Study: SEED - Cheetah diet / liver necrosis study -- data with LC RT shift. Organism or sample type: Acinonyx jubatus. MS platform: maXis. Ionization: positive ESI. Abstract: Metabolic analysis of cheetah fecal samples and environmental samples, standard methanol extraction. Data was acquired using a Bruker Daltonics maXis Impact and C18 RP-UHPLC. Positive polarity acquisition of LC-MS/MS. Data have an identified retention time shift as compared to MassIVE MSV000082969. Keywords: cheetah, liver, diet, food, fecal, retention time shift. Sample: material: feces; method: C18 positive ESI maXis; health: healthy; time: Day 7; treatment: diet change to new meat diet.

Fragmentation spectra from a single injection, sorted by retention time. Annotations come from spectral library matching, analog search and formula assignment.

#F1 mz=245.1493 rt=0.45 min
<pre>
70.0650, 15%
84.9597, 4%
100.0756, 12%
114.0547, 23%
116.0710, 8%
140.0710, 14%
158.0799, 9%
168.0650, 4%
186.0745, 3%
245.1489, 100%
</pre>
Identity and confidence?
Ion C11H21N2O4+, likely [M]+ of C11H21N2O4; structure open. Class: Carboxylic acids and derivatives.
Chance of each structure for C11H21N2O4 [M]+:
  C[N+](C)(C)C(CO)C(=O)N1CCCC1C(=O)O (in silico) 18%
  none of these 82%
Peak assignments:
  70.0650 C4H8N+
  100.0756 C5H10NO+
  114.0547 C5H8NO2+
  116.0710 C5H10NO2+
  140.0710 C7H10NO2+
  158.0799 C7H12NO3+ (C4H9NO lost)
  168.0650 C8H10NO3+ (C3H11NO lost)
  245.1489 precursor

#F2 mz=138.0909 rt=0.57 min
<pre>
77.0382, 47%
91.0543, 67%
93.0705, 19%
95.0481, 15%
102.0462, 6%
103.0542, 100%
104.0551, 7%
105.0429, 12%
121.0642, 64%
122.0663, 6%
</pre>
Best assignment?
Tyramine, C8H11NO, [M+H]+, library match (level 2). SMILES NCCc1ccc(O)cc1 Isomers are not excluded.
Peak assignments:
  77.0382 C6H5+ phenyl
  91.0543 C7H7+ benzyl/tropylium
  93.0705 C7H9+ (CH3NO lost)
  95.0481 C6H7O+ (C2H5N lost)
  103.0542 C8H7+ (H2O + NH3 lost)
  121.0642 C8H9O+ (NH3 lost)

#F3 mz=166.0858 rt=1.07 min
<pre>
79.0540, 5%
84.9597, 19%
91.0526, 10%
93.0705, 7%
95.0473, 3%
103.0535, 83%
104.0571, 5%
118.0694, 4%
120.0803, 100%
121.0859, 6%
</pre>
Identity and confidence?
[M+H]+ of Phenylalanine (C9H11NO2); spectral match. NC(Cc1ccccc1)C(=O)O.
Peak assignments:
  79.0540 C6H7+ (C3H5NO2 lost)
  93.0705 C7H9+ (C2H3NO2 lost)
  103.0535 C8H7+ (CH5NO2 lost)
  120.0803 C8H10N+ phenylalanine immonium

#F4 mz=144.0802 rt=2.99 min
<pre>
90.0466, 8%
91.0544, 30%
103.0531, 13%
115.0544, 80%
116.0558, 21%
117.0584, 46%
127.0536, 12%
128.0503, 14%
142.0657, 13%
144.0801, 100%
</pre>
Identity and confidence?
Composition C10H10N+; not identified further. Class: Indoles and derivatives.
Peak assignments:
  91.0544 C7H7+ (C3H3N lost)
  103.0531 C8H7+ (C2H3N lost)
  115.0544 C9H7+ (CH3N lost)
  127.0536 C10H7+ (NH3 lost)
  144.0801 precursor

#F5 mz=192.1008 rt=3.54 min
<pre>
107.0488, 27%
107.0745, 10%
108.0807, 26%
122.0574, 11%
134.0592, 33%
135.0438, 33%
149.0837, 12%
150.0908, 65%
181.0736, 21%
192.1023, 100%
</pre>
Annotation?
Composition C11H14NO2+; not identified further. Class: Pyridines and derivatives.
Peak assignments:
  107.0488 C7H7O+ (C4H7NO lost)
  108.0807 C7H10N+ (C4H4O2 lost)
  134.0592 C8H8NO+ (C3H6O lost)
  135.0438 C8H7O2+ (C3H7N lost)
  149.0837 C9H11NO+•
  150.0908 C9H12NO+ (C2H2O lost)
  192.1023 precursor

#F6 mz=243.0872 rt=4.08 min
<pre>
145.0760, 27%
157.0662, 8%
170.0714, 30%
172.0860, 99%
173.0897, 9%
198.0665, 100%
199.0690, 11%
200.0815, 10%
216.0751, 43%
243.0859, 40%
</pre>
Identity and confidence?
C12H10N4O2, seen as [M+H]+. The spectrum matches lumichrome, Cc1cc2nc3[nH]c(=O)[nH]c(=O)c3nc2cc1C (MSI level 2). Class: Organoheterocyclic compounds > Pteridines and derivatives.
Peak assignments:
  145.0760 C9H9N2+ (C3H2N2O2 lost)
  170.0714 C10H8N3+ (C2H3NO2 lost)
  172.0860 C10H10N3+ (C2HNO2 lost)
  198.0665 C11H8N3O+ (CH3NO lost)
  200.0815 C11H10N3O+ (HNCO lost)
  216.0751 C11H10N3O2+ (HCN lost)
  243.0859 precursor

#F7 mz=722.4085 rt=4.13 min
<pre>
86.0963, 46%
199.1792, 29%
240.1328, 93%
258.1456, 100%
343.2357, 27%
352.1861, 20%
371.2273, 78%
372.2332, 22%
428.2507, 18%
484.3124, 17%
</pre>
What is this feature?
Ion C34H56N7O10+, likely [M+H]+ of C34H55N7O10; structure open. Class: Polypeptides.
Peak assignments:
  86.0963 C5H12N+
  199.1792 C11H23N2O+
  240.1328 C11H18N3O3+
  258.1456 C12H16N7+

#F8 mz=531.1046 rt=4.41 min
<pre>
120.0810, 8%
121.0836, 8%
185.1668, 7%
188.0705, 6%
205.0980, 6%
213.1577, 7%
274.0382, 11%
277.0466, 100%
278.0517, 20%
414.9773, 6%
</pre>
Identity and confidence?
Composition C30H20NaO8+; not identified further.
Peak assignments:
  277.0466 C15H10NaO4+

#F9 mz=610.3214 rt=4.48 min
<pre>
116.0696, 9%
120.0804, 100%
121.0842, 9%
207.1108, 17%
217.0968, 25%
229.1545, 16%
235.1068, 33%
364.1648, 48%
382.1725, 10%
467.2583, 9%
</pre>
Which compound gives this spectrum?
Ion C32H44N5O7+, likely [M+H]+ of C32H43N5O7; structure open. Class: Polypeptides.
Chance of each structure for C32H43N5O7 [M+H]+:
  CC(C)CC(NC(=O)C(Cc1ccccc1)NC(=O)C(CO)NC(=O)C(N)Cc1ccccc1)C(=O)N1CCCC1C(=O)O (in silico) 14%
  CCC(C)C(NC(=O)C(Cc1ccccc1)NC(=O)C(CO)NC(=O)C(N)Cc1ccccc1)C(=O)N1CCCC1C(=O)O (in silico) 10%
  none of these 76%
Peak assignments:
  116.0696 C5H10NO2+
  120.0804 C8H10N+
  207.1108 C9H13N5O+•
  217.0968 C12H13N2O2+
  229.1545 C11H21N2O3+
  235.1068 C12H15N2O3+
  364.1648 C21H22N3O3+

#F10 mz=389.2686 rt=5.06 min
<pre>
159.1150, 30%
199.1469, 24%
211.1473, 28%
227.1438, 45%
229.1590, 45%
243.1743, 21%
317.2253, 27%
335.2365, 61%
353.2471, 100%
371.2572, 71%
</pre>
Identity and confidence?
Composition C24H37O4+; not identified further. Class: Steroids and steroid derivatives.
Peak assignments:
  199.1469 C15H19+
  211.1473 C16H19+
  229.1590 C16H21O+
  243.1743 C17H23O+
  317.2253 C24H29+ (H8O4 lost)
  335.2365 C24H31O+ (3 H2O lost)
  353.2471 C24H33O2+ (2 H2O lost)
  371.2572 C24H35O3+ (H2O lost)

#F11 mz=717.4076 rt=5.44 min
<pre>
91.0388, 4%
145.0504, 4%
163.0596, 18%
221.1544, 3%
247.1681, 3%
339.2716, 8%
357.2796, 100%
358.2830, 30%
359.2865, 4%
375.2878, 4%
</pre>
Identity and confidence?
Composition C36H61O14+; not identified further. Class: Steroids and steroid derivatives.
Peak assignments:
  91.0388 C3H7O3+
  163.0596 C6H11O5+
  357.2796 C24H37O2+

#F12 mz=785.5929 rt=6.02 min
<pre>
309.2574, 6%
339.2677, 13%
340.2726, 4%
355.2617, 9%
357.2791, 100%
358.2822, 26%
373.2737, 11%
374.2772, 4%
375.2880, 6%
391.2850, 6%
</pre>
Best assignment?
Composition C48H81O8+; not identified further. Class: Steroids and steroid derivatives.
Chance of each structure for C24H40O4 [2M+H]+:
  Deoxycholic acid, CC(CCC(=O)O)C1CCC2C3CCC4CC(O)CCC4(C)C3CC(O)C12C 30%
  ChenoDeoxyCholic acid, CC(CCC(=O)O)C1CCC2C3C(O)CC4CC(O)CCC4(C)C3CCC12C 13%
  Hyodeoxycholic acid, CC(CCC(=O)O)C1CCC2C3CC(O)C4CC(O)CCC4(C)C3CCC12C 5%
  CC(CCC(=O)O)C1CCC2C3CCC4CC(O)CCC4(C)C3C(O)CC12C 4%
  1beta,3alpha-Dihydroxy-5beta-cholan-24-oic Acid, CC(CCC(=O)O)C1CCC2C3CCC4CC(O)CC(O)C4(C)C3CCC12C 3%
  none of these 45%
Peak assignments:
  309.2574 C23H33+
  339.2677 C24H35O+
  355.2617 C24H35O2+
  357.2791 C24H37O2+
  373.2737 C24H37O3+
  375.2880 C24H39O3+
  391.2850 C24H39O4+

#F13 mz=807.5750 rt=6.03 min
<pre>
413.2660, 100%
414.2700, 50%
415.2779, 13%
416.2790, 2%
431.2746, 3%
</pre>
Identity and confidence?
Composition C48H80NaO8+; not identified further.
Chance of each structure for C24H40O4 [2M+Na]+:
  ChenoDeoxyCholic acid, CC(CCC(=O)O)C1CCC2C3C(O)CC4CC(O)CCC4(C)C3CCC12C 12%
  Hyodeoxycholic acid, CC(CCC(=O)O)C1CCC2C3CC(O)C4CC(O)CCC4(C)C3CCC12C 9%
  CC(CCC(=O)O)C1CCC2C3CCC4CC(O)CCC4(C)C3C(O)CC12C 7%
  Isodeoxycholic acid, CC(CCC(=O)O)C1CCC2C3C(O)CC4CCCCC4(C)C3CC(O)C12C 3%
  none of these 69%

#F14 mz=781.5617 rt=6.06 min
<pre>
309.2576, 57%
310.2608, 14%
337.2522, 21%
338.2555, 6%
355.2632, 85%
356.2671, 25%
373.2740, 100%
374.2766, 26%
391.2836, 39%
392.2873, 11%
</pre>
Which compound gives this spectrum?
Composition C48H77O8+; not identified further. Class: Steroids and steroid derivatives.
Peak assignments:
  309.2576 C23H33+
  337.2522 C24H33O+
  355.2632 C24H35O2+
  373.2740 C24H37O3+
  391.2836 C24H39O4+

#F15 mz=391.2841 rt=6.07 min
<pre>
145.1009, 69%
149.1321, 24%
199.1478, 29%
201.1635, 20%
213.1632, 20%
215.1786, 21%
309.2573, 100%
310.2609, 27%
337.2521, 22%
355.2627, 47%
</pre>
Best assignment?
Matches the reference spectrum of 12-Ketolithocholic acid. Formula C24H38O4, ion [M+H]+, structure CC(CCC(=O)O)C1CCC2C3CCC4CC(O)CCC4(C)C3CC(=O)C12C.
Peak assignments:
  145.1009 C11H13+
  149.1321 C11H17+
  199.1478 C15H19+
  201.1635 C15H21+
  213.1632 C16H21+
  215.1786 C16H23+
  309.2573 C23H33+ (CH6O4 lost)
  337.2521 C24H33O+ (3 H2O lost)
  355.2627 C24H35O2+ (2 H2O lost)

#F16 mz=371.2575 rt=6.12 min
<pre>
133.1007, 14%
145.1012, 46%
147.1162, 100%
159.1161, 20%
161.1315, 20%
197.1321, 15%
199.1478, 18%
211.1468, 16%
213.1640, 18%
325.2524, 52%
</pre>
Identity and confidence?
Composition C24H35O3+; not identified further. Class: Steroids and steroid derivatives.
Peak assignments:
  133.1007 C10H13+
  145.1012 C11H13+
  147.1162 C11H15+
  159.1161 C12H15+
  161.1315 C12H17+
  197.1321 C15H17+
  199.1478 C15H19+
  211.1468 C16H19+
  213.1640 C16H21+
  325.2524 C23H33O+ (CH2O2 lost)

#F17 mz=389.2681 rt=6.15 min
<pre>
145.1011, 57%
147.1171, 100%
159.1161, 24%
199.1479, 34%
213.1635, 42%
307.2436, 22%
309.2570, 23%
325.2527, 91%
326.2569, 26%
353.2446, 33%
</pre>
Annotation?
Composition C24H37O4+; not identified further.
Peak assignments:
  145.1011 C11H13+
  147.1171 C11H15+
  159.1161 C12H15+
  199.1479 C15H19+
  213.1635 C16H21+
  309.2570 C23H33+ (CH4O4 lost)
  325.2527 C23H33O+ (CH2O2 + H2O lost)

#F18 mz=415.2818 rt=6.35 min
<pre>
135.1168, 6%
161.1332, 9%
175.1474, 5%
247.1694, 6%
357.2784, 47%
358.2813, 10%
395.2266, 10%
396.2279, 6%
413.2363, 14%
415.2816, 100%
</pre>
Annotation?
ChenoDeoxyCholic acid, CC(CCC(=O)O)C1CCC2C3C(O)CC4CC(O)CCC4(C)C3CCC12C or a close isomer (C24H40O4, [M+Na]+). Class: Steroids and steroid derivatives.
Chance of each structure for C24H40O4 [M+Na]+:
  Deoxycholic acid, CC(CCC(=O)O)C1CCC2C3CCC4CC(O)CCC4(C)C3CC(O)C12C 30%
  ChenoDeoxyCholic acid, CC(CCC(=O)O)C1CCC2C3C(O)CC4CC(O)CCC4(C)C3CCC12C 6%
  CC(CCC(=O)O)C1CCC2C3CCC4CC(O)CCC4(C)C3C(O)CC12C 5%
  Hyodeoxycholic acid, CC(CCC(=O)O)C1CCC2C3CC(O)C4CC(O)CCC4(C)C3CCC12C 3%
  none of these 56%
Peak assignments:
  135.1168 C10H15+
  175.1474 C13H19+
  247.1694 C16H23O2+
  357.2784 C24H37O2+ (H3NaO2 lost)
  415.2816 precursor

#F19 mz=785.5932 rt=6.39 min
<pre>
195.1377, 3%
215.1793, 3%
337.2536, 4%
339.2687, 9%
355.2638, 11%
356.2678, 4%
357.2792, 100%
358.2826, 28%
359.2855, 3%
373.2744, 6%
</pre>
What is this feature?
Composition C48H81O8+; not identified further. Class: Steroids and steroid derivatives.
Chance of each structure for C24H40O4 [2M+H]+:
  Deoxycholic acid, CC(CCC(=O)O)C1CCC2C3CCC4CC(O)CCC4(C)C3CC(O)C12C 30%
  ChenoDeoxyCholic acid, CC(CCC(=O)O)C1CCC2C3C(O)CC4CC(O)CCC4(C)C3CCC12C 13%
  Hyodeoxycholic acid, CC(CCC(=O)O)C1CCC2C3CC(O)C4CC(O)CCC4(C)C3CCC12C 5%
  CC(CCC(=O)O)C1CCC2C3CCC4CC(O)CCC4(C)C3C(O)CC12C 4%
  1beta,3alpha-Dihydroxy-5beta-cholan-24-oic Acid, CC(CCC(=O)O)C1CCC2C3CCC4CC(O)CC(O)C4(C)C3CCC12C 3%
  none of these 45%
Peak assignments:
  339.2687 C24H35O+
  355.2638 C24H35O2+
  357.2792 C24H37O2+
  373.2744 C24H37O3+

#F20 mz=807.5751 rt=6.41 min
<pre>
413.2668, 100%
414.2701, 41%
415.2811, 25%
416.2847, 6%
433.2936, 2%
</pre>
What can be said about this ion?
Composition C48H80NaO8+; not identified further. Class: Steroids and steroid derivatives.
Chance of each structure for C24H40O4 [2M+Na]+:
  ChenoDeoxyCholic acid, CC(CCC(=O)O)C1CCC2C3C(O)CC4CC(O)CCC4(C)C3CCC12C 12%
  Hyodeoxycholic acid, CC(CCC(=O)O)C1CCC2C3CC(O)C4CC(O)CCC4(C)C3CCC12C 9%
  CC(CCC(=O)O)C1CCC2C3CCC4CC(O)CCC4(C)C3C(O)CC12C 7%
  Isodeoxycholic acid, CC(CCC(=O)O)C1CCC2C3C(O)CC4CCCCC4(C)C3CC(O)C12C 3%
  none of these 69%
Peak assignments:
  415.2811 C24H40NaO4+

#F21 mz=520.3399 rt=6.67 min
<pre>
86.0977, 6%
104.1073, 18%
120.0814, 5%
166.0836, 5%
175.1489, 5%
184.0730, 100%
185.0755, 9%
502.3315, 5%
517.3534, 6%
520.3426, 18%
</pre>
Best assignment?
Lipid: LPC 18:2 (C26H50NO7P, [M+H]+).
Peak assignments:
  104.1073 C5H14NO+
  120.0814 C8H10N+
  184.0730 C5H15NO4P+
  520.3426 precursor

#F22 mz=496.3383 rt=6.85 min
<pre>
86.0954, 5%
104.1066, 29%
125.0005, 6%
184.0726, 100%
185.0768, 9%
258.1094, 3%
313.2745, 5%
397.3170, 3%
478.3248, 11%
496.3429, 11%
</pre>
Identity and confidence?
[M+H]+ of LPC 16:0, C24H50NO7P (rule-based lipid annotation). Branching and the place of the chain on the backbone are not determined.
Peak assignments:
  86.0954 C5H12N+
  104.1066 C5H14NO+
  184.0726 C5H15NO4P+
  496.3429 precursor

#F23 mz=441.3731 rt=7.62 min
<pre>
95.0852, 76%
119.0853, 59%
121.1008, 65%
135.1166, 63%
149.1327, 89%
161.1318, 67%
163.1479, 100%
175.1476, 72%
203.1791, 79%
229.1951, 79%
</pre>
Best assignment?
[M+H]+, C30H48O2, CC1(C)C=CC2(C)CCC3(C)C(=CCC4C5(C)CCC(O)C(C)(CO)C5CCC43C)C2C1, Soyaspongenol C [level 2] Regioisomers cannot be ruled out by MS2.
Peak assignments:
  95.0852 C7H11+
  119.0853 C9H11+
  121.1008 C9H13+
  135.1166 C10H15+
  149.1327 C11H17+
  161.1318 C12H17+
  163.1479 C12H19+
  175.1476 C13H19+
  203.1791 C15H23+
  229.1951 C17H25+

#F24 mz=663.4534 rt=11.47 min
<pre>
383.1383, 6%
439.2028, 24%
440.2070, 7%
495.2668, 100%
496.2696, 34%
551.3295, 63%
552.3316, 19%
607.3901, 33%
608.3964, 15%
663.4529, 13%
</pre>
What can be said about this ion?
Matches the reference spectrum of Tris(2,4-di-tert-butylphenyl)phosphate. Formula C42H63O4P, ion [M+H]+, structure CC(C)(C)c1ccc(OP(=O)(Oc2ccc(C(C)(C)C)cc2C(C)(C)C)Oc2ccc(C(C)(C)C)cc2C(C)(C)C)c(C(C)(C)C)c1. (Organic acids and derivatives / Organic phosphoric acids and derivatives).
Peak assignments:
  383.1383 C22H24O4P+
  439.2028 C26H32O4P+
  495.2668 C30H40O4P+
  551.3295 C34H48O4P+
  607.3901 C38H56O4P+ (C4H8 lost)
  663.4529 precursor

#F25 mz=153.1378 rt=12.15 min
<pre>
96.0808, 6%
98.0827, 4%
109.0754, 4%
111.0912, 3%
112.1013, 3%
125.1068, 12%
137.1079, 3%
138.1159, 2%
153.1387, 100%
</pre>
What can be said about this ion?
Composition C9H17N2+; not identified further. Class: Azepanes.
Peak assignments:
  96.0808 C6H10N+ (C3H7N lost)
  109.0754 C6H9N2+ (C3H8 lost)
  111.0912 C6H11N2+ (C3H6 lost)
  125.1068 C7H13N2+ (C2H4 lost)
  137.1079 C8H13N2+ (CH4 lost)
  153.1387 precursor

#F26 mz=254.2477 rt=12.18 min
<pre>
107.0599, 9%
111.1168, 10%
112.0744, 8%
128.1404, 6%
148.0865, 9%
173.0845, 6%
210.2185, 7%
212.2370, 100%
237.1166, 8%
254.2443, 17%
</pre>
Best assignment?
Composition C16H32NO+; not identified further.
Peak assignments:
  111.1168 C8H15+
  212.2370 C14H30N+ (C2H2O lost)
  254.2443 precursor

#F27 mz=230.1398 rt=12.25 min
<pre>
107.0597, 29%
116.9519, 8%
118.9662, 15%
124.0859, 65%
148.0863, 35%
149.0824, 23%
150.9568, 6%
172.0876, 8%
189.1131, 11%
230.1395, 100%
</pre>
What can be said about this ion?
Composition C12H16N5+; not identified further. Class: Diazines.
Peak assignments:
  107.0597 C6H7N2+
  124.0859 C6H10N3+
  148.0863 C8H10N3+ (C4H6N2 lost)
  149.0824 C7H9N4+ (C5H7N lost)
  189.1131 C10H13N4+ (C2H3N lost)
  230.1395 precursor
